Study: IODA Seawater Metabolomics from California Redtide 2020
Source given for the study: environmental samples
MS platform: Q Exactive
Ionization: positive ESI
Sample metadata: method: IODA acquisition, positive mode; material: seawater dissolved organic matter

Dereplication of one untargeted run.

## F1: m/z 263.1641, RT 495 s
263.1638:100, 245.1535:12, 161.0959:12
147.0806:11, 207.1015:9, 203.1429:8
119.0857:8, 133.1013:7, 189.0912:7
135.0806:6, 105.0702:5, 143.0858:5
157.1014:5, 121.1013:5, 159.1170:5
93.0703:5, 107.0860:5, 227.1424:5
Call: Ion formula C16H23O3+; adduct and structure open. Confidence 1.00.
Annotated peaks: 263.1638 = C16H23O3+ precursor; 245.1535 = C16H21O2+ loss of H2O; 227.1424 = C16H19O+ loss of 2 H2O; 207.1015 = C12H15O3+ loss of C4H8; 203.1429 = C14H19O+ loss of C2H4O2; 189.0912 = C12H13O2+ loss of C4H10O; 161.0959 = C11H13O+; 159.1170 = C12H15+; 157.1014 = C12H13+; 147.0806 = C10H11O+; 143.0858 = C11H11+; 135.0806 = C9H11O+; 133.1013 = C10H13+; 121.1013 = C9H13+; 119.0857 = C9H11+; 107.0860 = C8H11+; 105.0702 = C8H9+; 93.0703 = C7H9+

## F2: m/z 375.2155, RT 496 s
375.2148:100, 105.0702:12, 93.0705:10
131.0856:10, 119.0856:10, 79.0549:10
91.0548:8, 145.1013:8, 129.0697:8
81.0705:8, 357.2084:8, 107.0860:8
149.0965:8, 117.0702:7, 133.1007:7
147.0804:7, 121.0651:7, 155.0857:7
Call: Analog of Prorenoate (CC12CCC(=O)C=C1C1CC1C1C2CCC2(C)C1CCC2(O)CCC(=O)O); mass difference +1.9793, +O -CH2. (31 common, 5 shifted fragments) Formula C22H30O5, [M+H]+. Treat the relationship as a lead only.
Annotated peaks: 375.2148 = C22H31O5+ precursor; 155.0857 = C12H11+; 149.0965 = C10H13O+; 147.0804 = C10H11O+; 145.1013 = C11H13+; 133.1007 = C10H13+; 131.0856 = C10H11+; 129.0697 = C10H9+; 121.0651 = C8H9O+; 119.0856 = C9H11+; 117.0702 = C9H9+; 107.0860 = C8H11+; 105.0702 = C8H9+; 93.0705 = C7H9+; 91.0548 = C7H7+; 81.0705 = C6H9+; 79.0549 = C6H7+

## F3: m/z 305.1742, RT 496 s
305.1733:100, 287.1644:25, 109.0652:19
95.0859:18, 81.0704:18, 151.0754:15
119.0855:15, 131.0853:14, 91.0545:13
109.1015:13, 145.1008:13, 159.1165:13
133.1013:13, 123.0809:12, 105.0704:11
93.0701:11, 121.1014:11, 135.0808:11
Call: Ion formula C18H25O4+; adduct and structure open. Confidence 1.00.
Annotated peaks: 305.1733 = C18H25O4+ precursor; 287.1644 = C18H23O3+ loss of H2O; 159.1165 = C12H15+; 151.0754 = C9H11O2+; 145.1008 = C11H13+; 135.0808 = C9H11O+; 133.1013 = C10H13+; 131.0853 = C10H11+; 123.0809 = C8H11O+; 121.1014 = C9H13+; 119.0855 = C9H11+; 109.1015 = C8H13+; 109.0652 = C7H9O+; 105.0704 = C8H9+; 95.0859 = C7H11+; 93.0701 = C7H9+; 91.0545 = C7H7+; 81.0704 = C6H9+

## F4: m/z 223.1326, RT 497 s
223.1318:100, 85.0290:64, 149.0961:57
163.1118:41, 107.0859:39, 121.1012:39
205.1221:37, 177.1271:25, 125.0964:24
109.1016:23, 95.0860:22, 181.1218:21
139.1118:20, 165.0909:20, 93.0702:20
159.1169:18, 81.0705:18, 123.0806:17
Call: Ion formula C13H19O3+; adduct and structure open. Confidence 1.00.
Annotated peaks: 223.1318 = C13H19O3+ precursor; 205.1221 = C13H17O2+ loss of H2O; 181.1218 = C11H17O2+ loss of C2H2O; 177.1271 = C12H17O+ loss of CH2O2; 165.0909 = C10H13O2+ loss of C3H6O; 163.1118 = C11H15O+ loss of C2H4O2; 159.1169 = C12H15+ loss of CH2O2 + H2O; 149.0961 = C10H13O+ loss of C3H6O2; 139.1118 = C9H15O+ loss of C4H4O2; 125.0964 = C8H13O+ loss of C5H6O2; 123.0806 = C8H11O+; 121.1012 = C9H13+; 109.1016 = C8H13+; 107.0859 = C8H11+; 95.0860 = C7H11+; 93.0702 = C7H9+; 85.0290 = C4H5O2+; 81.0705 = C6H9+

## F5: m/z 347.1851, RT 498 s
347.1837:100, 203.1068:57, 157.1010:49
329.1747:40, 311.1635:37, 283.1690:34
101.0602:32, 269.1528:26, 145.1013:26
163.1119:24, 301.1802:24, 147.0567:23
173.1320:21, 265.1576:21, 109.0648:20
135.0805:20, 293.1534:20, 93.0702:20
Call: Ion formula C20H27O5+; adduct and structure open. Confidence 1.00.
Annotated peaks: 347.1837 = C20H27O5+ precursor; 329.1747 = C20H25O4+ loss of H2O; 311.1635 = C20H23O3+ loss of 2 H2O; 301.1802 = C19H25O3+ loss of CH2O2; 293.1534 = C20H21O2+ loss of 3 H2O; 283.1690 = C19H23O2+ loss of CH2O2 + H2O; 203.1068 = C13H15O2+; 173.1320 = C13H17+; 163.1119 = C11H15O+; 157.1010 = C12H13+; 145.1013 = C11H13+; 135.0805 = C9H11O+; 109.0648 = C7H9O+; 101.0602 = C5H9O2+; 93.0702 = C7H9+

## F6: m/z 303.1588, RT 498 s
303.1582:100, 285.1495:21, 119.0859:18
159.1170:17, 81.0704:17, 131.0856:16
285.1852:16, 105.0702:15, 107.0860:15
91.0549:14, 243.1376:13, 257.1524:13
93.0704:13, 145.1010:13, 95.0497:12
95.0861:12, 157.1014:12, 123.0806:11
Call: Ion formula C18H23O4+; adduct and structure open. Confidence 1.00.
Annotated peaks: 303.1582 = C18H23O4+ precursor; 285.1495 = C18H21O3+ loss of H2O; 243.1376 = C16H19O2+ loss of C2H4O2; 159.1170 = C12H15+; 157.1014 = C12H13+; 145.1010 = C11H13+; 131.0856 = C10H11+; 123.0806 = C8H11O+; 119.0859 = C9H11+; 107.0860 = C8H11+; 105.0702 = C8H9+; 95.0861 = C7H11+; 95.0497 = C6H7O+; 93.0704 = C7H9+; 91.0549 = C7H7+; 81.0704 = C6H9+

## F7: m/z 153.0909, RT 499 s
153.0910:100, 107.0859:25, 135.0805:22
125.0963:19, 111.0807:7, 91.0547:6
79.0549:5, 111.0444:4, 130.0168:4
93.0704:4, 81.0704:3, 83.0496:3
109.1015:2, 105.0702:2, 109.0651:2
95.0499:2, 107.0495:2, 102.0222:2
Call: Ion formula C9H13O2+; adduct and structure open. Confidence 1.00.
Annotated peaks: 153.0910 = C9H13O2+ precursor; 135.0805 = C9H11O+ loss of H2O; 125.0963 = C8H13O+ loss of CO; 111.0807 = C7H11O+ loss of C2H2O; 111.0444 = C6H7O2+ loss of C3H6; 109.1015 = C8H13+ loss of CO2; 109.0651 = C7H9O+ loss of C2H4O; 107.0859 = C8H11+ loss of CH2O2; 107.0495 = C7H7O+ loss of C2H6O; 105.0702 = C8H9+ loss of CH4O2; 95.0499 = C6H7O+ loss of C3H6O; 93.0704 = C7H9+ loss of C2H4O2; 91.0547 = C7H7+ loss of C2H6O2; 83.0496 = C5H7O+ loss of C4H6O; 81.0704 = C6H9+ loss of C3H4O2; 79.0549 = C6H7+ loss of C3H6O2

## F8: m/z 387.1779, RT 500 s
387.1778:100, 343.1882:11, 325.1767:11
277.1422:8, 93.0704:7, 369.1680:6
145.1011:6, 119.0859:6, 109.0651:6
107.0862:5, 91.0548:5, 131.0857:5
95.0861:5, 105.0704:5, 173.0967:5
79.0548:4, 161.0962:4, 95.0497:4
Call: Likely formula C20H28O6 ([M+Na]+, ion C20H28NaO6+). Confidence 0.94.
Annotated peaks: 387.1778 = C20H28NaO6+ precursor; 369.1680 = C20H26NaO5+ loss of H2O; 343.1882 = C19H28NaO4+ loss of CO2; 325.1767 = C19H26NaO3+ loss of CH2O3; 277.1422 = C14H22NaO4+; 173.0967 = C12H13O+; 161.0962 = C11H13O+; 145.1011 = C11H13+; 131.0857 = C10H11+; 119.0859 = C9H11+; 109.0651 = C7H9O+; 107.0862 = C8H11+; 105.0704 = C8H9+; 95.0861 = C7H11+; 95.0497 = C6H7O+; 93.0704 = C7H9+; 91.0548 = C7H7+; 79.0548 = C6H7+

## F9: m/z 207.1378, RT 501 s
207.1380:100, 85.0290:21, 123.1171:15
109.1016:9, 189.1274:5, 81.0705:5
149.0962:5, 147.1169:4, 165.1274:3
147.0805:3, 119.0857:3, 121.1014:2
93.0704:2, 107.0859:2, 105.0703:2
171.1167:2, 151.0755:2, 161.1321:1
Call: Ion formula C13H19O2+; adduct and structure open. Confidence 0.99.
Annotated peaks: 207.1380 = C13H19O2+ precursor; 189.1274 = C13H17O+ loss of H2O; 171.1167 = C13H15+ loss of 2 H2O; 165.1274 = C11H17O+ loss of C2H2O; 161.1321 = C12H17+ loss of CH2O2; 151.0755 = C9H11O2+ loss of C4H8; 149.0962 = C10H13O+ loss of C3H6O; 147.1169 = C11H15+ loss of C2H4O2; 147.0805 = C10H11O+ loss of C3H8O; 123.1171 = C9H15+ loss of C4H4O2; 121.1014 = C9H13+ loss of C4H6O2; 119.0857 = C9H11+ loss of C4H8O2; 109.1016 = C8H13+ loss of C5H6O2; 107.0859 = C8H11+; 105.0703 = C8H9+; 93.0704 = C7H9+; 85.0290 = C4H5O2+; 81.0705 = C6H9+

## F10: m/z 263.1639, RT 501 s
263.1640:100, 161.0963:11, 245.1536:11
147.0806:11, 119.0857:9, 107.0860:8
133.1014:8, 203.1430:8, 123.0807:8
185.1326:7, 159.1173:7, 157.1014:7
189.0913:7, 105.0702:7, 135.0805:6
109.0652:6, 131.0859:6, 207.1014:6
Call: Ion formula C16H23O3+; adduct and structure open. Confidence 1.00.
Annotated peaks: 263.1640 = C16H23O3+ precursor; 245.1536 = C16H21O2+ loss of H2O; 207.1014 = C12H15O3+ loss of C4H8; 203.1430 = C14H19O+ loss of C2H4O2; 189.0913 = C12H13O2+ loss of C4H10O; 185.1326 = C14H17+ loss of C2H6O3; 161.0963 = C11H13O+; 159.1173 = C12H15+; 157.1014 = C12H13+; 147.0806 = C10H11O+; 135.0805 = C9H11O+; 133.1014 = C10H13+; 131.0859 = C10H11+; 123.0807 = C8H11O+; 119.0857 = C9H11+; 109.0652 = C7H9O+; 107.0860 = C8H11+; 105.0702 = C8H9+

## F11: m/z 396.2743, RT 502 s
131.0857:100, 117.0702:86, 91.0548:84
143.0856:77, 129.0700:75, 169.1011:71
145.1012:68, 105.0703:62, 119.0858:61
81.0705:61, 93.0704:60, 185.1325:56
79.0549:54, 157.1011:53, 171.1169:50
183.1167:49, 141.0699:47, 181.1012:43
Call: Ion formula C22H38NO5+; adduct and structure open. Confidence 1.00.
Annotated peaks: 185.1325 = C14H17+; 183.1167 = C14H15+; 181.1012 = C14H13+; 171.1169 = C13H15+; 169.1011 = C13H13+; 157.1011 = C12H13+; 145.1012 = C11H13+; 143.0856 = C11H11+; 141.0699 = C11H9+; 131.0857 = C10H11+; 129.0700 = C10H9+; 119.0858 = C9H11+; 117.0702 = C9H9+; 105.0703 = C8H9+; 93.0704 = C7H9+; 91.0548 = C7H7+; 81.0705 = C6H9+; 79.0549 = C6H7+

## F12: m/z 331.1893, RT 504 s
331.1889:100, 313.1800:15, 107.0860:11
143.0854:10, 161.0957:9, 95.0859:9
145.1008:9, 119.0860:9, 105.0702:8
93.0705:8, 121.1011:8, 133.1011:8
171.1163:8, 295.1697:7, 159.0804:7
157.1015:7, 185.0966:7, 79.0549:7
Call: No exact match. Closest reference: 4-Androsten-11beta-ol-3,17-dione, CC12CC(O)C3C(CCC4=CC(=O)CCC43C)C1CCC2=O ([M+H]+ 303.1955), shifted by +27.9949 (+CO). 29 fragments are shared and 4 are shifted. Ion C20H27O4+, neutral C20H26O4. The formula is firmer than the structure.
Annotated peaks: 331.1889 = C20H27O4+ precursor; 185.0966 = C13H13O+; 171.1163 = C13H15+; 161.0957 = C11H13O+; 159.0804 = C11H11O+; 157.1015 = C12H13+; 145.1008 = C11H13+; 143.0854 = C11H11+; 133.1011 = C10H13+; 121.1011 = C9H13+; 119.0860 = C9H11+; 107.0860 = C8H11+; 105.0702 = C8H9+; 95.0859 = C7H11+; 93.0705 = C7H9+; 79.0549 = C6H7+

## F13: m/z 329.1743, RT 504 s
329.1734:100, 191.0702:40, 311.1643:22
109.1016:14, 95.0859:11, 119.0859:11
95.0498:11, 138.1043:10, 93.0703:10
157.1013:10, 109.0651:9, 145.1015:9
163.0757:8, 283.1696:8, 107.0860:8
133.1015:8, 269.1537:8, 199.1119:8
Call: Ion formula C20H25O4+; adduct and structure open. Confidence 0.99.
Annotated peaks: 329.1734 = C20H25O4+ precursor; 311.1643 = C20H23O3+ loss of H2O; 283.1696 = C19H23O2+ loss of CH2O2; 269.1537 = C18H21O2+ loss of C2H4O2; 199.1119 = C14H15O+; 191.0702 = C11H11O3+; 163.0757 = C10H11O2+; 157.1013 = C12H13+; 145.1015 = C11H13+; 133.1015 = C10H13+; 119.0859 = C9H11+; 109.1016 = C8H13+; 109.0651 = C7H9O+; 107.0860 = C8H11+; 95.0859 = C7H11+; 95.0498 = C6H7O+; 93.0703 = C7H9+

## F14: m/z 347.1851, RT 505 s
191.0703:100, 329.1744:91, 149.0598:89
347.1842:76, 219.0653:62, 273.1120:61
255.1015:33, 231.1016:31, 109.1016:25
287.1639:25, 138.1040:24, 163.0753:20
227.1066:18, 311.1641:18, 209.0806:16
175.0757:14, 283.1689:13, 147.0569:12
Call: Ion formula C20H27O5+; adduct and structure open. Confidence 0.99.
Annotated peaks: 347.1842 = C20H27O5+ precursor; 329.1744 = C20H25O4+ loss of H2O; 311.1641 = C20H23O3+ loss of 2 H2O; 287.1639 = C18H23O3+ loss of C2H4O2; 283.1689 = C19H23O2+ loss of CH2O2 + H2O; 273.1120 = C16H17O4+ loss of C4H10O; 231.1016 = C14H15O3+; 227.1066 = C15H15O2+; 219.0653 = C12H11O4+; 209.0806 = C11H13O4+; 191.0703 = C11H11O3+; 175.0757 = C11H11O2+; 163.0753 = C10H11O2+; 149.0598 = C9H9O2+; 109.1016 = C8H13+

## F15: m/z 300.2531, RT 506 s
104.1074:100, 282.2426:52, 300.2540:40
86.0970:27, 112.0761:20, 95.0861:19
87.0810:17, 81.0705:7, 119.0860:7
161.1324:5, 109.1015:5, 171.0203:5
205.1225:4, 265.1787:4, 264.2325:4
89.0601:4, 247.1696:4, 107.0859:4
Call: Likely formula C17H33NO3 ([M+H]+, ion C17H34NO3+). Confidence 0.92.
Annotated peaks: 300.2540 = C17H34NO3+ precursor; 282.2426 = C17H32NO2+ loss of H2O; 264.2325 = C17H30NO+ loss of 2 H2O; 161.1324 = C12H17+; 119.0860 = C9H11+; 112.0761 = C6H10NO+; 109.1015 = C8H13+; 104.1074 = C5H14NO+; 95.0861 = C7H11+; 87.0810 = C5H11O+; 86.0970 = C5H12N+; 81.0705 = C6H9+

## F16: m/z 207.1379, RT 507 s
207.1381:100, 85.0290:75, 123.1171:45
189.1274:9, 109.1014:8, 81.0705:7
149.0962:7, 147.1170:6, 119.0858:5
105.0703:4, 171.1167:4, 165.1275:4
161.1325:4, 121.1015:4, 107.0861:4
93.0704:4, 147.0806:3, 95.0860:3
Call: Ion formula C13H19O2+; adduct and structure open. Confidence 1.00.
Annotated peaks: 207.1381 = C13H19O2+ precursor; 189.1274 = C13H17O+ loss of H2O; 171.1167 = C13H15+ loss of 2 H2O; 165.1275 = C11H17O+ loss of C2H2O; 161.1325 = C12H17+ loss of CH2O2; 149.0962 = C10H13O+ loss of C3H6O; 147.1170 = C11H15+ loss of C2H4O2; 147.0806 = C10H11O+ loss of C3H8O; 123.1171 = C9H15+ loss of C4H4O2; 121.1015 = C9H13+ loss of C4H6O2; 119.0858 = C9H11+ loss of C4H8O2; 109.1014 = C8H13+ loss of C5H6O2; 107.0861 = C8H11+; 105.0703 = C8H9+; 95.0860 = C7H11+; 93.0704 = C7H9+; 85.0290 = C4H5O2+; 81.0705 = C6H9+

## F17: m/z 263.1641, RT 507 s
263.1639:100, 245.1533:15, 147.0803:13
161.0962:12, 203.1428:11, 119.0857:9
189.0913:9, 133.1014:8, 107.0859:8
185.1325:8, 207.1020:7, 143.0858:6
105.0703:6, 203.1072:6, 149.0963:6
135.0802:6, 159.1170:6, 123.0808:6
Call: Ion formula C16H23O3+; adduct and structure open. Confidence 1.00.
Annotated peaks: 263.1639 = C16H23O3+ precursor; 245.1533 = C16H21O2+ loss of H2O; 207.1020 = C12H15O3+ loss of C4H8; 203.1428 = C14H19O+ loss of C2H4O2; 203.1072 = C13H15O2+ loss of C3H8O; 189.0913 = C12H13O2+ loss of C4H10O; 185.1325 = C14H17+ loss of C2H6O3; 161.0962 = C11H13O+; 159.1170 = C12H15+; 149.0963 = C10H13O+; 147.0803 = C10H11O+; 143.0858 = C11H11+; 135.0802 = C9H11O+; 133.1014 = C10H13+; 123.0808 = C8H11O+; 119.0857 = C9H11+; 107.0859 = C8H11+; 105.0703 = C8H9+

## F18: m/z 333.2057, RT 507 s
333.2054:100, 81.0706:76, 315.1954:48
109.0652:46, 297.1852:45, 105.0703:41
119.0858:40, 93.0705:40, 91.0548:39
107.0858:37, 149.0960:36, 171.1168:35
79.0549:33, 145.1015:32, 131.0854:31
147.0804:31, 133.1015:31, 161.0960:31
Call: Ion formula C20H29O4+; adduct and structure open. Confidence 1.00.
Annotated peaks: 333.2054 = C20H29O4+ precursor; 315.1954 = C20H27O3+ loss of H2O; 297.1852 = C20H25O2+ loss of 2 H2O; 171.1168 = C13H15+; 161.0960 = C11H13O+; 149.0960 = C10H13O+; 147.0804 = C10H11O+; 145.1015 = C11H13+; 133.1015 = C10H13+; 131.0854 = C10H11+; 119.0858 = C9H11+; 109.0652 = C7H9O+; 107.0858 = C8H11+; 105.0703 = C8H9+; 93.0705 = C7H9+; 91.0548 = C7H7+; 81.0706 = C6H9+; 79.0549 = C6H7+

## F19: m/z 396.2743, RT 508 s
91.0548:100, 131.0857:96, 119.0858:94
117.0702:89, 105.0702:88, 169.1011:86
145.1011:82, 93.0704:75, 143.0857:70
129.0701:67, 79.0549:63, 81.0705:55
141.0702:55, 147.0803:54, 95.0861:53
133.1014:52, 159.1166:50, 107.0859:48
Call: Ion formula C22H38NO5+; adduct and structure open. Confidence 1.00.
Annotated peaks: 169.1011 = C13H13+; 159.1166 = C12H15+; 147.0803 = C10H11O+; 145.1011 = C11H13+; 143.0857 = C11H11+; 141.0702 = C11H9+; 133.1014 = C10H13+; 131.0857 = C10H11+; 129.0701 = C10H9+; 119.0858 = C9H11+; 117.0702 = C9H9+; 107.0859 = C8H11+; 105.0702 = C8H9+; 95.0861 = C7H11+; 93.0704 = C7H9+; 91.0548 = C7H7+; 81.0705 = C6H9+; 79.0549 = C6H7+

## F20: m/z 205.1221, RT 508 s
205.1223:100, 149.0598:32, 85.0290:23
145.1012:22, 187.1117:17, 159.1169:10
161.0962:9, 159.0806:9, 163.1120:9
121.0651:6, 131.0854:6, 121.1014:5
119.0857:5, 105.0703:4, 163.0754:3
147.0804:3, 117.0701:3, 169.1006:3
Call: Ion formula C13H17O2+; adduct and structure open. Confidence 1.00.
Annotated peaks: 205.1223 = C13H17O2+ precursor; 187.1117 = C13H15O+ loss of H2O; 169.1006 = C13H13+ loss of 2 H2O; 163.1120 = C11H15O+ loss of C2H2O; 163.0754 = C10H11O2+ loss of C3H6; 161.0962 = C11H13O+ loss of C2H4O; 159.1169 = C12H15+ loss of CH2O2; 159.0806 = C11H11O+ loss of C2H6O; 149.0598 = C9H9O2+ loss of C4H8; 147.0804 = C10H11O+ loss of C3H6O; 145.1012 = C11H13+ loss of C2H4O2; 131.0854 = C10H11+ loss of C3H6O2; 121.1014 = C9H13+ loss of C4H4O2; 121.0651 = C8H9O+ loss of C5H8O; 119.0857 = C9H11+ loss of C4H6O2; 117.0701 = C9H9+ loss of C4H8O2; 105.0703 = C8H9+; 85.0290 = C4H5O2+
